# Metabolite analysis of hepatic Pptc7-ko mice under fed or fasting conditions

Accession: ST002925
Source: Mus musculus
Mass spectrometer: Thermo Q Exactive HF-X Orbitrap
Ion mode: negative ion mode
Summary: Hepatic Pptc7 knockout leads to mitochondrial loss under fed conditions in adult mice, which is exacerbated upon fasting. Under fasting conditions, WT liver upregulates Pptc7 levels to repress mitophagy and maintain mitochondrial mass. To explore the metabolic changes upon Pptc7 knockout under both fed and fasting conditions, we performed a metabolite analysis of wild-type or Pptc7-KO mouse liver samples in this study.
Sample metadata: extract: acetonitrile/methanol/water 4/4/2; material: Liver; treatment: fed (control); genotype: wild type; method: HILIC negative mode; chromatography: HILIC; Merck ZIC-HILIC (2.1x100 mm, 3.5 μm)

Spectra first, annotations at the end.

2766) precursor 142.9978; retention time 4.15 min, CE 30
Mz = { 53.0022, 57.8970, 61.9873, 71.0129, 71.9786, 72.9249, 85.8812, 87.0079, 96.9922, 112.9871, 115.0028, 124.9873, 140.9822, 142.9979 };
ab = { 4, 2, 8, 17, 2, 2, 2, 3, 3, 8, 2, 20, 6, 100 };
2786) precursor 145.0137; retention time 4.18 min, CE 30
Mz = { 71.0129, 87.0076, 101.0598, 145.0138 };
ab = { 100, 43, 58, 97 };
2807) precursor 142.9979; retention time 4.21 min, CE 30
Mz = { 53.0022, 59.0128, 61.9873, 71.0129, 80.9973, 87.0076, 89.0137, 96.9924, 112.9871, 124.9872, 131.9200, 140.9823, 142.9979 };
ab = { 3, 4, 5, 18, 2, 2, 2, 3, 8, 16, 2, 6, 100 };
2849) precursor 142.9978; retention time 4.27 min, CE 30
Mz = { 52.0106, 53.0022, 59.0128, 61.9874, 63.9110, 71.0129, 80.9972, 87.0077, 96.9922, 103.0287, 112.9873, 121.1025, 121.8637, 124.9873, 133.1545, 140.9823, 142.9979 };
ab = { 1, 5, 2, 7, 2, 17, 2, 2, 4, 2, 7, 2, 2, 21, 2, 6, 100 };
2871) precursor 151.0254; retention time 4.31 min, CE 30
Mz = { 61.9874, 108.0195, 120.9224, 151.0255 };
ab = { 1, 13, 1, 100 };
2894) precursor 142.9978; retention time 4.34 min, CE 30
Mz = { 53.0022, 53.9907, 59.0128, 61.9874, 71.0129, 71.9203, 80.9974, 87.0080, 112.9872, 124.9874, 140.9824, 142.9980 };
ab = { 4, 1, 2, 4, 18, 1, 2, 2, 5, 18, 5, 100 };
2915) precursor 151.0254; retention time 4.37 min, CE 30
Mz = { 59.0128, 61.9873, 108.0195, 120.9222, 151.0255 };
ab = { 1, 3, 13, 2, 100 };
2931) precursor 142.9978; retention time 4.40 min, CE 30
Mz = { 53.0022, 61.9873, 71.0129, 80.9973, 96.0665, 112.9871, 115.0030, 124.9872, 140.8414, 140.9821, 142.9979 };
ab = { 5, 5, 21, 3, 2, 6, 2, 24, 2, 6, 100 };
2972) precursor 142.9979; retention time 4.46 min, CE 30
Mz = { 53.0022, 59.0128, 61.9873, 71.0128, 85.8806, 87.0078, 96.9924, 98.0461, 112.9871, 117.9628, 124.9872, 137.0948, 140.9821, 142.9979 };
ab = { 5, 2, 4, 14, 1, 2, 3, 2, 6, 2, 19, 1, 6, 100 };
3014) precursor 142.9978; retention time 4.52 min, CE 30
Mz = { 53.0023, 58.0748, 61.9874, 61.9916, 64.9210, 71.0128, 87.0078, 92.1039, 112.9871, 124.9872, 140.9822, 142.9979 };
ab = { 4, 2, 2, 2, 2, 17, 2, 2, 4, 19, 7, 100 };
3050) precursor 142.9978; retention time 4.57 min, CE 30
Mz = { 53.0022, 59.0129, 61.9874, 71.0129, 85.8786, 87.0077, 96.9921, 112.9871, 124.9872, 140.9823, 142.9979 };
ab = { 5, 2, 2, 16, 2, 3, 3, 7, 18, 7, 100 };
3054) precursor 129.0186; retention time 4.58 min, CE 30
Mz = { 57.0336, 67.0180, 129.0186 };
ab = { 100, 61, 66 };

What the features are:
2766 (142.9978): Ion formula C5H3O5-; adduct and structure open.
Peak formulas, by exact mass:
53.0022: C3HO- loss of C2H2O4
71.0129: C3H3O2- loss of C2O3
87.0079: C3H3O3- loss of C2O2
96.9922: C4HO3- loss of CH2O2
112.9871: C4HO4- loss of CH2O
115.0028: C4H3O4- loss of CO
142.9979: C5H3O5- precursor
2786 (145.0137): Ion formula C5H5O5-; adduct and structure open.
Peak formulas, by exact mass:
71.0129: C3H3O2- loss of C2H2O3
87.0076: C3H3O3- loss of C2H2O2
145.0138: C5H5O5- precursor
2807 (142.9979): Ion formula C5H3O5-; adduct and structure open.
Peak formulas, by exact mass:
53.0022: C3HO- loss of C2H2O4
59.0128: C2H3O2- loss of C3O3
71.0129: C3H3O2- loss of C2O3
80.9973: C4HO2- loss of CH2O3
87.0076: C3H3O3- loss of C2O2
96.9924: C4HO3- loss of CH2O2
112.9871: C4HO4- loss of CH2O
142.9979: C5H3O5- precursor
2849 (142.9978): Ion formula C5H3O5-; adduct and structure open.
Peak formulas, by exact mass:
53.0022: C3HO- loss of C2H2O4
59.0128: C2H3O2- loss of C3O3
71.0129: C3H3O2- loss of C2O3
80.9972: C4HO2- loss of CH2O3
87.0077: C3H3O3- loss of C2O2
96.9922: C4HO3- loss of CH2O2
112.9873: C4HO4- loss of CH2O
142.9979: C5H3O5- precursor
2871 (151.0254): Ion formula C5H3N4O2-; adduct and structure open.
Peak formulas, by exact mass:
108.0195: C4H2N3O- loss of HNCO
151.0255: C5H3N4O2- precursor
2894 (142.9978): Ion formula C5H3O5-; adduct and structure open.
Peak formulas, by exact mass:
53.0022: C3HO- loss of C2H2O4
59.0128: C2H3O2- loss of C3O3
71.0129: C3H3O2- loss of C2O3
80.9974: C4HO2- loss of CH2O3
87.0080: C3H3O3- loss of C2O2
112.9872: C4HO4- loss of CH2O
142.9980: C5H3O5- precursor
2915 (151.0254): Ion formula C5H3N4O2-; adduct and structure open.
Peak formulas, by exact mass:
108.0195: C4H2N3O- loss of HNCO
151.0255: C5H3N4O2- precursor
2931 (142.9978): Ion formula C5H3O5-; adduct and structure open.
Peak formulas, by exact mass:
53.0022: C3HO- loss of C2H2O4
71.0129: C3H3O2- loss of C2O3
80.9973: C4HO2- loss of CH2O3
112.9871: C4HO4- loss of CH2O
115.0030: C4H3O4- loss of CO
142.9979: C5H3O5- precursor
2972 (142.9979): Ion formula C5H3O5-; adduct and structure open.
Peak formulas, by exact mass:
53.0022: C3HO- loss of C2H2O4
59.0128: C2H3O2- loss of C3O3
71.0128: C3H3O2- loss of C2O3
87.0078: C3H3O3- loss of C2O2
96.9924: C4HO3- loss of CH2O2
112.9871: C4HO4- loss of CH2O
142.9979: C5H3O5- precursor
3014 (142.9978): Ion formula C5H3O5-; adduct and structure open.
Peak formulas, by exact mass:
53.0023: C3HO- loss of C2H2O4
71.0128: C3H3O2- loss of C2O3
87.0078: C3H3O3- loss of C2O2
112.9871: C4HO4- loss of CH2O
142.9979: C5H3O5- precursor
3050 (142.9978): Ion formula C5H3O5-; adduct and structure open.
Peak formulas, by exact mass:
53.0022: C3HO- loss of C2H2O4
59.0129: C2H3O2- loss of C3O3
71.0129: C3H3O2- loss of C2O3
87.0077: C3H3O3- loss of C2O2
96.9921: C4HO3- loss of CH2O2
112.9871: C4HO4- loss of CH2O
142.9979: C5H3O5- precursor
3054 (129.0186): Ion formula C5H5O4-; adduct and structure open.
Peak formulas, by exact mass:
57.0336: C3H5O- loss of C2O3
67.0180: C4H3O- loss of CH2O3
129.0186: C5H5O4- precursor
